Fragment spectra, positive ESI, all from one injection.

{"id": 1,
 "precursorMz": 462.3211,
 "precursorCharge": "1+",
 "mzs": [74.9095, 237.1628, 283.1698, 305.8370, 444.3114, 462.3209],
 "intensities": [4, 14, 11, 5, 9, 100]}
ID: Composition C27H44NO5+; not identified further. Confidence 0.95. tR 3.1 min.
Annotated peaks: 237.1628 C18H21+; 444.3114 C27H42NO4+ (loss of H2O); 462.3209 C27H44NO5+ precursor
Candidates for C27H43NO5 [M+H]+, with the chance of each: CCC(C)(C)C(=O)OC1CC(C(=O)N(C)C)C=C2C=CC(C)C(CCC3CC(O)CCO3)C21: 0.10; CC1CCC2(OC1)OC1CC3C4CC(=O)C5(O)CC(O)C(N)CC5(C)C4CCC3(C)C1C2C: 0.04; something else: 0.86

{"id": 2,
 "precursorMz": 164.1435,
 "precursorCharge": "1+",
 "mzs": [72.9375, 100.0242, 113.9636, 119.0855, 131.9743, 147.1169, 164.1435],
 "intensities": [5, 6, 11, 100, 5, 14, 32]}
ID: Composition C11H18N+; not identified further. Class: Benzene and substituted derivatives. Confidence 1.00. tR 3.3 min.
Annotated peaks: 119.0855 C9H11+ (loss of C2H7N); 147.1169 C11H15+ (loss of NH3); 164.1435 C11H18N+ precursor

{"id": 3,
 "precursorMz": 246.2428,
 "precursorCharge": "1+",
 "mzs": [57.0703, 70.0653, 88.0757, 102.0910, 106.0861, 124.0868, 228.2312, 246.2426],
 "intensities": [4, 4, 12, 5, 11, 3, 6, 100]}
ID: Composition C14H32NO2+; not identified further. Confidence 1.00. tR 4.3 min.
Annotated peaks: 57.0703 C4H9+; 228.2312 C14H30NO+ (loss of H2O); 246.2426 C14H32NO2+ precursor

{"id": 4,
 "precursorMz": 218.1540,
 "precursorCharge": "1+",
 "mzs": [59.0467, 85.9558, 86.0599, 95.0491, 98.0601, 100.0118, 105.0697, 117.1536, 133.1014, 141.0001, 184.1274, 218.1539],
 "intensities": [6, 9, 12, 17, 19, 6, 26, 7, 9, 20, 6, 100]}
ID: Ion C14H20NO+, likely [M+H]+ of C14H19NO; structure open. Class: Benzene and substituted derivatives. Confidence 0.92. tR 4.8 min.
Annotated peaks: 86.0599 C4H8NO+; 95.0491 C6H7O+; 98.0601 C5H8NO+; 105.0697 C8H9+; 133.1014 C10H13+ (loss of C4H7NO); 218.1539 C14H20NO+ precursor
Candidates for C14H19NO [M+H]+, with the chance of each: 1-[3-(4-methylphenyl)propyl]pyrrolidin-2-one, Cc1ccc(CCCN2CCCC2=O)cc1: 0.35; Cc1cccc(CCCN2CCCC2=O)c1 (in silico): 0.03; something else: 0.62

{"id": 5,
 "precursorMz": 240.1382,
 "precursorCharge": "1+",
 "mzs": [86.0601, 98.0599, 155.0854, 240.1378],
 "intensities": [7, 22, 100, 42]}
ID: Ion C16H18NO+, likely [M+H]+ of C16H17NO; structure open. Class: Naphthalenes. Confidence 0.75. tR 4.8 min.
Annotated peaks: 86.0601 C4H8NO+; 98.0599 C5H8NO+; 155.0854 C12H11+ (loss of C4H7NO); 240.1378 C16H18NO+ precursor
Candidates for C16H17NO [M+H]+, with the chance of each: 1-(2-naphthalen-1-ylethyl)pyrrolidin-2-one, O=C1CCCN1CCc1cccc2ccccc12: 0.20; 1-(2-naphthalen-2-ylethyl)pyrrolidin-2-one, O=C1CCCN1CCc1ccc2ccccc2c1: 0.17; something else: 0.63

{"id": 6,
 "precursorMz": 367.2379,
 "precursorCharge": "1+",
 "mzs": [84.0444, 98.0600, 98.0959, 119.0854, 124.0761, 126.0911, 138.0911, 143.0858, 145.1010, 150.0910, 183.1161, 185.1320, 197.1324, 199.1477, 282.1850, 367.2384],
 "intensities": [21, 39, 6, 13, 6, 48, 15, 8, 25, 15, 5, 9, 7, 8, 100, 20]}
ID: Tentative composition C23H31N2O2+. Confidence 0.66. tR 5.2 min.
Annotated peaks: 84.0444 C4H6NO+; 98.0600 C5H8NO+; 98.0959 C6H12N+; 119.0854 C9H11+; 124.0761 C7H10NO+; 126.0911 C7H12NO+; 138.0911 C8H12NO+; 143.0858 C11H11+; 145.1010 C11H13+; 150.0910 C9H12NO+; 183.1161 C14H15+; 185.1320 C14H17+; 197.1324 C15H17+; 199.1477 C15H19+; 282.1850 C19H24NO+ (loss of C4H7NO); 367.2384 C23H31N2O2+ precursor

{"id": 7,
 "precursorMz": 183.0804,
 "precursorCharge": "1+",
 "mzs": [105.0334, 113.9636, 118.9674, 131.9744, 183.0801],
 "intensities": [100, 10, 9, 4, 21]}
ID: C13H10O, seen as [M+H]+; assigned to Benzophenone, O=C(c1ccccc1)c1ccccc1. Class: Benzene and substituted derivatives. Confidence 0.93. tR 5.4 min.
Annotated peaks: 105.0334 C7H5O+ benzoyl; 183.0801 C13H11O+ precursor
Candidates for C13H10O [M+H]+, with the chance of each: Benzophenone, O=C(c1ccccc1)c1ccccc1: 0.93; something else: 0.07

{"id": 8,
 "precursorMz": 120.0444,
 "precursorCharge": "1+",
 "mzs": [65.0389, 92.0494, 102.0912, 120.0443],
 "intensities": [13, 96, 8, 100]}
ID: Ion C7H6NO+, likely [M+H]+ of C7H5NO; structure open. Confidence 0.99. tR 7.8 min.
Annotated peaks: 65.0389 C5H5+ (loss of C2HNO); 92.0494 C6H6N+ (loss of CO); 120.0443 C7H6NO+ precursor
Candidates for C7H5NO [M+H]+, with the chance of each: 2-Hydroxybenzonitrile, N#Cc1ccccc1O: 0.49; 4-Hydroxybenzonitrile, N#Cc1ccc(O)cc1: 0.15; Anthranil, c1ccc2nocc2c1: 0.06; something else: 0.30

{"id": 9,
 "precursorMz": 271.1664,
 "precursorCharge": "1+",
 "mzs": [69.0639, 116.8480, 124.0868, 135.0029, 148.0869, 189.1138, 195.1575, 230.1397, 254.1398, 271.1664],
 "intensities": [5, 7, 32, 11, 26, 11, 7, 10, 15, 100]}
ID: Tentative composition C14H19N6+. Confidence 0.58. tR 11.9 min.
Annotated peaks: 124.0868 C6H10N3+; 148.0869 C8H10N3+; 189.1138 C10H13N4+ (loss of C4H6N2); 230.1397 C12H16N5+ (loss of C2H3N); 254.1398 C14H16N5+ (loss of NH3); 271.1664 C14H19N6+ precursor

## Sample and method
Instrument: Q Exactive
Sample: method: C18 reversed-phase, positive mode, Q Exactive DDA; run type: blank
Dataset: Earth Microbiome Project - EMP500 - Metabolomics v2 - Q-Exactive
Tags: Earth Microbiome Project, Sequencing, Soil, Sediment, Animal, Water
